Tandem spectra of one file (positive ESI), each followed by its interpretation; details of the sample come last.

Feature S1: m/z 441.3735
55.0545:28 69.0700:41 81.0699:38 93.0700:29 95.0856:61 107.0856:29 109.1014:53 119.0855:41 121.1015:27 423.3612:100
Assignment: The ion is C30H49O2+. Likely class: Steroids and steroid derivatives. Estimated probability 1.00. Observed at 511 s.
Assigned peaks: 55.0545: C4H7+ | 69.0700: C5H9+ | 81.0699: C6H9+ | 93.0700: C7H9+ | 95.0856: C7H11+ | 107.0856: C8H11+ | 109.1014: C8H13+ | 119.0855: C9H11+ | 121.1015: C9H13+ | 423.3612: C30H47O+ loss of H2O

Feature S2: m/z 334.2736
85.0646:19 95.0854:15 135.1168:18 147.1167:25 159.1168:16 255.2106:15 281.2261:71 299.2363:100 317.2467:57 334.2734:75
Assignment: The ion is C21H36NO2+. Likely class: Steroids and steroid derivatives. Estimated probability 1.00. Observed at 463 s.
Assigned peaks: 85.0646: C5H9O+ | 95.0854: C7H11+ | 135.1168: C10H15+ loss of C11H21NO2 | 147.1167: C11H15+ loss of C10H21NO2 | 159.1168: C12H15+ loss of C9H21NO2 | 255.2106: C19H27+ loss of C2H9NO2 | 281.2261: C21H29+ loss of 2 H2O + NH3 | 299.2363: C21H31O+ loss of H2O + NH3 | 317.2467: C21H33O2+ loss of NH3 | 334.2734: C21H36NO2+ (precursor)

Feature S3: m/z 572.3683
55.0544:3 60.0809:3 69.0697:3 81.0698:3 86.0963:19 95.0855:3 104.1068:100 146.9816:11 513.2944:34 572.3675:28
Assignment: Ion C28H56NNaO7P+, likely [M+Na]+ of C28H56NO7P; structure open. Likely class: Glycerophospholipids. Estimated probability 0.99. Observed at 503 s.
Assigned peaks: 86.0963: C5H12N+ | 104.1068: C5H14NO+ | 146.9816: C2H5NaO4P+ | 513.2944: C25H47NaO7P+ loss of C3H9N | 572.3675: C28H56NNaO7P+ (precursor)

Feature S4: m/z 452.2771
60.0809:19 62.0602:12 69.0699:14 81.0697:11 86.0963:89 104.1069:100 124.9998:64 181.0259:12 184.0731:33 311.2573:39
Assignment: The ion is C21H43NO7P+. Likely class: Glycerophospholipids. Estimated probability 0.99. Observed at 429 s.
Assigned peaks: 60.0809: C3H10N+ | 62.0602: C2H8NO+ | 69.0699: C5H9+ | 81.0697: C6H9+ | 86.0963: C5H12N+ | 104.1069: C5H14NO+ | 124.9998: C2H6O4P+ | 181.0259: C5H10O5P+ | 184.0731: C5H15NO4P+ | 311.2573: C19H35O3+ loss of C2H8NO4P

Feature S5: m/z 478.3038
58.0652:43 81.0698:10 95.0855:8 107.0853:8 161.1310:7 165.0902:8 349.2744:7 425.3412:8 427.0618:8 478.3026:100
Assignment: Ion C24H45KN3O4+, likely [M+K]+ of C24H45N3O4; structure open. Likely class: Carboxylic acids and derivatives. Another ion of the same compound would help confirm this. Estimated probability 0.90. Observed at 481 s.
Assigned peaks: 58.0652: C3H8N+ | 81.0698: C6H9+ | 95.0855: C7H11+ | 107.0853: C8H11+ | 165.0902: C10H13O2+ | 349.2744: C22H37O3+ loss of C2H8KN3O | 478.3026: C24H45KN3O4+ (precursor)

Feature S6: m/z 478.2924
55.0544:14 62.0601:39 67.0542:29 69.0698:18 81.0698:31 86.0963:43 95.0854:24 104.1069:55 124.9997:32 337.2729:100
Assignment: The ion is C23H45NO7P+. Likely class: Glycerophospholipids. Estimated probability 1.00. Observed at 444 s.
Assigned peaks: 55.0544: C4H7+ | 62.0601: C2H8NO+ | 67.0542: C5H7+ | 69.0698: C5H9+ | 81.0698: C6H9+ | 86.0963: C5H12N+ | 95.0854: C7H11+ | 104.1069: C5H14NO+ | 124.9997: C2H6O4P+ | 337.2729: C21H37O3+ loss of C2H8NO4P

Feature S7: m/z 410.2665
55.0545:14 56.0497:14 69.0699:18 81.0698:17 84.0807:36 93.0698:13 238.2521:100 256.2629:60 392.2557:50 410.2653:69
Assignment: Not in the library, but it fragments like LPE O-18:2 offset by -54.0470 = -C4H6. That gives C19H40NO6P ([M+H]+). Treat the relationship as a lead only. Observed at 429 s.
Assigned peaks: 55.0545: C4H7+ | 56.0497: C3H6N+ | 69.0699: C5H9+ | 81.0698: C6H9+ | 84.0807: C5H10N+ | 93.0698: C7H9+ | 238.2521: C16H32N+ loss of C3H9O6P | 256.2629: C16H34NO+ loss of C3H7O5P | 392.2557: C19H39NO5P+ loss of H2O | 410.2653: C19H41NO6P+ (precursor)

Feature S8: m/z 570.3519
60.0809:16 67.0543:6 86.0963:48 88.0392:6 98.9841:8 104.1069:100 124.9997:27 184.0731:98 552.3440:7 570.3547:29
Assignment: Ion C30H53NO7P+, likely [M+H]+ of C30H52NO7P; structure open. Likely class: Glycerophospholipids. Estimated probability 0.96. Observed at 460 s.
Assigned peaks: 60.0809: C3H10N+ | 67.0543: C5H7+ | 86.0963: C5H12N+ | 88.0392: C3H6NO2+ | 98.9841: H4O4P+ | 104.1069: C5H14NO+ | 124.9997: C2H6O4P+ | 184.0731: C5H15NO4P+ | 552.3440: C30H51NO6P+ loss of H2O | 570.3547: C30H53NO7P+ (precursor)

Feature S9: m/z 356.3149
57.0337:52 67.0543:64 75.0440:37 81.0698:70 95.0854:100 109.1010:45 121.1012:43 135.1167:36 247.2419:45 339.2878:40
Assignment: Ion C21H42NO3+, likely [M+NH4]+ of C21H38O3; structure open. Estimated probability 0.81. Observed at 474 s.
Assigned peaks: 57.0337: C3H5O+ | 67.0543: C5H7+ | 75.0440: C3H7O2+ | 81.0698: C6H9+ | 95.0854: C7H11+ | 109.1010: C8H13+ | 121.1012: C9H13+ | 135.1167: C10H15+ | 247.2419: C18H31+ loss of C3H11NO3 | 339.2878: C21H39O3+ loss of NH3

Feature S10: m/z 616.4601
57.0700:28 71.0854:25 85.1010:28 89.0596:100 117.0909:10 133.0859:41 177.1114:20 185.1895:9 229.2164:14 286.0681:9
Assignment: Ion C30H66NO11+, likely [M+NH4]+ of C30H62O11; structure open. Likely class: Organooxygen compounds. Estimated probability 0.98. Observed at 460 s.
Structure candidates for C30H62O11 [M+NH4]+, most likely first: CCCCCCCCCCOCCOCCOCCOCCOCCOCCOCCOCCOCCOCCO 0.46 | none of these 0.54
Assigned peaks: 57.0700: C4H9+ | 71.0854: C5H11+ | 85.1010: C6H13+ | 89.0596: C4H9O2+ | 117.0909: C6H13O2+ | 133.0859: C6H13O3+ | 177.1114: C8H17O4+ | 185.1895: C12H25O+ | 229.2164: C14H29O2+

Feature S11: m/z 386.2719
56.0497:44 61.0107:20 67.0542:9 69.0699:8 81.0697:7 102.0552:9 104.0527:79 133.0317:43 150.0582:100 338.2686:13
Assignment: Ion C21H40NO3S+, likely [M+H]+ of C21H39NO3S; structure open. Likely class: Carboxylic acids and derivatives. Estimated probability 0.99. Observed at 504 s.
Assigned peaks: 56.0497: C3H6N+ | 61.0107: C2H5S+ | 67.0542: C5H7+ | 69.0699: C5H9+ | 81.0697: C6H9+ | 102.0552: C4H8NO2+ | 104.0527: C4H10NS+ | 133.0317: C5H9O2S+ | 150.0582: C5H12NO2S+ | 338.2686: C20H36NO3+ loss of CH4S

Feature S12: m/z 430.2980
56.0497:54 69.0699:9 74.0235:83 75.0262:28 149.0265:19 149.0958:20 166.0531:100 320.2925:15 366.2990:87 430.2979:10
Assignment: Ion C23H44NO4S+, likely [M+H]+ of C23H43NO4S; structure open. Estimated probability 0.99. Observed at 489 s.
Assigned peaks: 56.0497: C3H6N+ | 69.0699: C5H9+ | 74.0235: C2H4NO2+ | 149.0265: C5H9O3S+ | 149.0958: C10H13O+ | 166.0531: C5H12NO3S+ | 366.2990: C22H40NO3+ loss of CH4OS | 430.2979: C23H44NO4S+ (precursor)

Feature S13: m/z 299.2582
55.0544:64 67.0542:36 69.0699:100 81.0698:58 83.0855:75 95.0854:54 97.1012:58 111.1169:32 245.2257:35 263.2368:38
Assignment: The ion is C18H35O3+. Estimated probability 1.00. Observed at 390 s.
Assigned peaks: 55.0544: C4H7+ | 67.0542: C5H7+ | 69.0699: C5H9+ | 81.0698: C6H9+ | 83.0855: C6H11+ | 95.0854: C7H11+ | 97.1012: C7H13+ | 111.1169: C8H15+ loss of C10H20O3 | 245.2257: C18H29+ loss of 3 H2O | 263.2368: C18H31O+ loss of 2 H2O

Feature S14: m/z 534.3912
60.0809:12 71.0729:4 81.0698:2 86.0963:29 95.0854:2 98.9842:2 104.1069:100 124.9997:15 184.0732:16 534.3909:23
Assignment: The ion is C28H57NO6P+. Likely class: Glycerophospholipids. Estimated probability 0.99. Observed at 486 s.
Assigned peaks: 60.0809: C3H10N+ | 86.0963: C5H12N+ | 104.1069: C5H14NO+ | 124.9997: C2H6O4P+ | 184.0732: C5H15NO4P+ | 534.3909: C28H57NO6P+ (precursor)

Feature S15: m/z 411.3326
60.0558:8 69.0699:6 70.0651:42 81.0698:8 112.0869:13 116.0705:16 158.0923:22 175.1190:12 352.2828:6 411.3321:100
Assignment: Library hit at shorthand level: FA 16:1 amide of arginine | C22H42N4O3 | [M+H]+. Observed at 397 s.
Assigned peaks: 69.0699: C5H9+ | 70.0651: C4H8N+ | 81.0698: C6H9+ | 112.0869: C5H10N3+ | 116.0705: C5H10NO2+ | 158.0923: C6H12N3O2+ | 175.1190: C6H15N4O2+ | 411.3321: C22H43N4O3+ (precursor)

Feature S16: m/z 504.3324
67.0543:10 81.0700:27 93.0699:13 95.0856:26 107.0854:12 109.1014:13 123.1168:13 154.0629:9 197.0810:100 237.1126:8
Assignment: The ion is C29H46NO6+. Estimated probability 0.92. Observed at 508 s.
Assigned peaks: 67.0543: C5H7+ | 81.0700: C6H9+ | 93.0699: C7H9+ | 95.0856: C7H11+ | 107.0854: C8H11+ | 109.1014: C8H13+ | 123.1168: C9H15+ | 197.0810: C10H13O4+ | 237.1126: C13H17O4+

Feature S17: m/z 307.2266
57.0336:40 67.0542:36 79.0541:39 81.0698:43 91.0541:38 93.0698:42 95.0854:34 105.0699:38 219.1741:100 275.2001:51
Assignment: The ion is C19H31O3+. Estimated probability 1.00. Observed at 481 s.
Assigned peaks: 57.0336: C3H5O+ | 67.0542: C5H7+ | 79.0541: C6H7+ | 81.0698: C6H9+ | 91.0541: C7H7+ | 93.0698: C7H9+ | 95.0854: C7H11+ | 105.0699: C8H9+ | 219.1741: C15H23O+ loss of C4H8O2 | 275.2001: C18H27O2+ loss of CH4O

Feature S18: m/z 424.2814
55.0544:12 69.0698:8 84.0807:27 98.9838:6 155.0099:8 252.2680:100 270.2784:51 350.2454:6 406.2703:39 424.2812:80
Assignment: Level 3: related to LPE O-16:1, with -CH2 (-14.0157 Da). Formula C20H42NO6P, [M+H]+. Most simply one CH2 fewer (demethylated form or lower homolog), position undetermined. Treat the relationship as a lead only. Observed at 449 s.
Assigned peaks: 69.0698: C5H9+ | 84.0807: C5H10N+ | 98.9838: H4O4P+ | 155.0099: C3H8O5P+ | 252.2680: C17H34N+ loss of C3H9O6P | 270.2784: C17H36NO+ loss of C3H7O5P | 350.2454: C17H37NO4P+ loss of C3H6O2 | 406.2703: C20H41NO5P+ loss of H2O | 424.2812: C20H43NO6P+ (precursor)

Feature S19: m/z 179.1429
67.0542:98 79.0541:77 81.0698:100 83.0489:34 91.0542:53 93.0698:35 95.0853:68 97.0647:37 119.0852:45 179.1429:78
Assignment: The ion is C12H19O+. Possibly formed in the source. Estimated probability 1.00. Observed at 452 s.
Assigned peaks: 67.0542: C5H7+ loss of C7H12O | 79.0541: C6H7+ loss of C6H12O | 81.0698: C6H9+ loss of C6H10O | 83.0489: C5H7O+ loss of C7H12 | 91.0542: C7H7+ loss of C5H12O | 93.0698: C7H9+ loss of C5H10O | 95.0853: C7H11+ loss of C5H8O | 97.0647: C6H9O+ loss of C6H10 | 119.0852: C9H11+ loss of C3H8O | 179.1429: C12H19O+ (precursor)

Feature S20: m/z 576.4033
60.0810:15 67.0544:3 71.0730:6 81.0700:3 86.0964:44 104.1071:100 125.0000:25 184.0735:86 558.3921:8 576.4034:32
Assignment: [M+H]+ of LPC 22:2, C30H58NO7P (rule-based lipid annotation). Observed at 509 s.
Assigned peaks: 60.0810: C3H10N+ | 86.0964: C5H12N+ | 104.1071: C5H14NO+ | 125.0000: C2H6O4P+ | 184.0735: C5H15NO4P+ | 558.3921: C30H57NO6P+ loss of H2O | 576.4034: C30H59NO7P+ (precursor)

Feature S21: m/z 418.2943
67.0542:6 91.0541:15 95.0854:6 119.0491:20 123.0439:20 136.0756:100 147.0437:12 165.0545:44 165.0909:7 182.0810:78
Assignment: Ion C25H40NO4+, likely [M+H]+ of C25H39NO4; structure open. Likely class: Carboxylic acids and derivatives. Estimated probability 0.97. Observed at 474 s.
Assigned peaks: 67.0542: C5H7+ | 91.0541: C7H7+ | 95.0854: C7H11+ | 119.0491: C8H7O+ | 123.0439: C7H7O2+ | 136.0756: C8H10NO+ | 147.0437: C9H7O2+ | 165.0545: C9H9O3+ | 165.0909: C10H13O2+ | 182.0810: C9H12NO3+

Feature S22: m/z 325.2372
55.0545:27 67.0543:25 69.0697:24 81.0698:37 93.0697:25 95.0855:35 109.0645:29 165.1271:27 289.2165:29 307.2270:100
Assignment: Ion C19H33O4+, likely [M+H]+ of C19H32O4; structure open. Estimated probability 0.90. Observed at 432 s.
Assigned peaks: 55.0545: C4H7+ | 67.0543: C5H7+ | 69.0697: C5H9+ | 81.0698: C6H9+ | 93.0697: C7H9+ | 95.0855: C7H11+ | 109.0645: C7H9O+ | 165.1271: C11H17O+ loss of C8H16O3 | 289.2165: C19H29O2+ loss of 2 H2O | 307.2270: C19H31O3+ loss of H2O

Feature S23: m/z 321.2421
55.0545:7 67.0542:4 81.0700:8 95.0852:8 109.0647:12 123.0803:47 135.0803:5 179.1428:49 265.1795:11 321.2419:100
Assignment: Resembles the [M+H-H2O]+ spectrum of FA 18:2;O (m/z 279.2319); the precursor differs by +C2H2O. That gives C20H33O3+. The scaffold is a hypothesis. Observed at 447 s.
Assigned peaks: 55.0545: C4H7+ | 67.0542: C5H7+ | 81.0700: C6H9+ | 95.0852: C7H11+ | 109.0647: C7H9O+ | 123.0803: C8H11O+ loss of C12H22O2 | 135.0803: C9H11O+ loss of C11H22O2 | 179.1428: C12H19O+ loss of C8H14O2 | 321.2419: C20H33O3+ (precursor)

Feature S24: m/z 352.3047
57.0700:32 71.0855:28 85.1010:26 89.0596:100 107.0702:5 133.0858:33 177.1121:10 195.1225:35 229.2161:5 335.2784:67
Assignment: Ion C18H42NO5+, likely [M+NH4]+ of C18H38O5; structure open. Likely class: Organooxygen compounds. Estimated probability 0.97. Observed at 458 s.
Structure candidates for C18H38O5 [M+NH4]+, most likely first: 2-[2-[2-(2-decoxyethoxy)ethoxy]ethoxy]ethanol, CCCCCCCCCCOCCOCCOCCOCCO 0.37 | 2-[2-[2-[2-(8-methylnonoxy)ethoxy]ethoxy]ethoxy]ethanol, CC(C)CCCCCCCOCCOCCOCCOCCO 0.05 | none of these 0.58
Assigned peaks: 57.0700: C4H9+ | 71.0855: C5H11+ | 85.1010: C6H13+ | 107.0702: C4H11O3+ | 195.1225: C8H19O5+ loss of C10H23N | 335.2784: C18H39O5+ loss of NH3

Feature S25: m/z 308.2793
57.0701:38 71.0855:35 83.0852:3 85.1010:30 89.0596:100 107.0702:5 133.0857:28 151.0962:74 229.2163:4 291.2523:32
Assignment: Ion C16H38NO4+, likely [M+NH4]+ of C16H34O4; structure open. Likely class: Organooxygen compounds. Estimated probability 0.97. Observed at 458 s.
Structure candidates for C16H34O4 [M+NH4]+, most likely first: 2-[2-(2-decoxyethoxy)ethoxy]ethanol, CCCCCCCCCCOCCOCCOCCO 0.49 | 2-[2-[2-(8-methylnonoxy)ethoxy]ethoxy]ethanol, CC(C)CCCCCCCOCCOCCOCCO 0.14 | 2-[2-[2-(3-methylnonoxy)ethoxy]ethoxy]ethanol, CCCCCCC(C)CCOCCOCCOCCO 0.06 | 2-[2-[2-(7-methylnonoxy)ethoxy]ethoxy]ethanol, CCC(C)CCCCCCOCCOCCOCCO 0.04 | none of these 0.27
Assigned peaks: 57.0701: C4H9+ | 71.0855: C5H11+ | 85.1010: C6H13+ | 107.0702: C4H11O3+ | 151.0962: C6H15O4+ loss of C10H23N | 291.2523: C16H35O4+ loss of NH3

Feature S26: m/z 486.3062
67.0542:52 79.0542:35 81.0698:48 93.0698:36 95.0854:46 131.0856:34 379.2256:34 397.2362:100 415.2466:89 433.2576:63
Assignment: Ion C25H44NO8+, likely [M+NH4]+ of C25H40O8; structure open. Estimated probability 0.96. Observed at 391 s.
Assigned peaks: 67.0542: C5H7+ | 79.0542: C6H7+ | 81.0698: C6H9+ | 93.0698: C7H9+ | 95.0854: C7H11+ | 131.0856: C10H11+ | 397.2362: C25H33O4+ loss of H11NO4 | 415.2466: C25H35O5+ loss of H9NO3 | 433.2576: C25H37O6+ loss of 2 H2O + NH3

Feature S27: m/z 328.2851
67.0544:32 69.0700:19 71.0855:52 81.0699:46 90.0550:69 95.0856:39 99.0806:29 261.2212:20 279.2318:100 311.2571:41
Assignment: The ion is C19H38NO3+. Likely class: Fatty Acyls. Estimated probability 0.99. Observed at 514 s.
Assigned peaks: 67.0544: C5H7+ | 69.0700: C5H9+ | 71.0855: C5H11+ | 81.0699: C6H9+ | 95.0856: C7H11+ | 99.0806: C6H11O+ | 261.2212: C18H29O+ loss of CH9NO2 | 279.2318: C18H31O2+ loss of CH7NO | 311.2571: C19H35O3+ loss of NH3

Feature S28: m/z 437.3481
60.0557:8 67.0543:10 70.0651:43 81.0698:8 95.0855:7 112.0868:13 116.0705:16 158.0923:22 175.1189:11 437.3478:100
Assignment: Ion C24H45N4O3+, likely [M+H]+ of C24H44N4O3; structure open. Likely class: Carboxylic acids and derivatives. Estimated probability 0.98. Observed at 401 s.
Assigned peaks: 67.0543: C5H7+ | 70.0651: C4H8N+ | 81.0698: C6H9+ | 95.0855: C7H11+ | 112.0868: C5H10N3+ | 116.0705: C5H10NO2+ | 158.0923: C6H12N3O2+ | 175.1189: C6H15N4O2+ | 437.3478: C24H45N4O3+ (precursor)

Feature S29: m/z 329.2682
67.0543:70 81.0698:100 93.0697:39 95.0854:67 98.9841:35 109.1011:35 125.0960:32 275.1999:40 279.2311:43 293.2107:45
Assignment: Level 3: related to FA 18:1;O2, with +CH2 (+14.0157 Da). That gives C19H36O4 ([M+H]+). Treat the relationship as a lead only. Observed at 386 s.
Assigned peaks: 67.0543: C5H7+ | 81.0698: C6H9+ | 93.0697: C7H9+ | 95.0854: C7H11+ | 109.1011: C8H13+ | 125.0960: C8H13O+ | 279.2311: C18H31O2+ loss of CH6O2

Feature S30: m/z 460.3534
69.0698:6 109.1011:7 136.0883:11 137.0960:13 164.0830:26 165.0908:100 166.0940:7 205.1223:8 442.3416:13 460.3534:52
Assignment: Level 4: C27H45N3O3 | [M+H]+. Observed at 545 s.
Assigned peaks: 69.0698: C5H9+ | 109.1011: C8H13+ | 136.0883: C9H12O+• | 137.0960: C9H13O+ | 164.0830: C10H12O2+• | 165.0908: C10H13O2+ | 205.1223: C13H17O2+ | 442.3416: C27H44N3O2+ loss of H2O | 460.3534: C27H46N3O3+ (precursor)

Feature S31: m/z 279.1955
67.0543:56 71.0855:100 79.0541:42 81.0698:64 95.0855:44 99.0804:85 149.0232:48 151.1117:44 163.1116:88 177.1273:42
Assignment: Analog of FA 18:3;O; mass difference -16.0313, -CH4. So [M+H]+ of C17H26O3. The scaffold is a hypothesis. Observed at 422 s.
Assigned peaks: 67.0543: C5H7+ | 71.0855: C5H11+ | 79.0541: C6H7+ | 81.0698: C6H9+ loss of C11H18O3 | 95.0855: C7H11+ loss of C10H16O3 | 99.0804: C6H11O+ loss of C11H16O2 | 151.1117: C10H15O+ loss of C7H12O2 | 163.1116: C11H15O+ loss of C6H12O2 | 177.1273: C12H17O+ loss of C5H10O2

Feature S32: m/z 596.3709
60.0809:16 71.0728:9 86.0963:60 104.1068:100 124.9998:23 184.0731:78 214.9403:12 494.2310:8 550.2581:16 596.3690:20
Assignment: lysophosphatidylcholine; LPC 24:6; C32H54NO7P; [M+H]+. Observed at 464 s.
Assigned peaks: 60.0809: C3H10N+ | 86.0963: C5H12N+ | 104.1068: C5H14NO+ | 124.9998: C2H6O4P+ | 184.0731: C5H15NO4P+ | 596.3690: C32H55NO7P+ (precursor)

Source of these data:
Organism: Mus musculus
Mass spectrometer: Q Exactive
Data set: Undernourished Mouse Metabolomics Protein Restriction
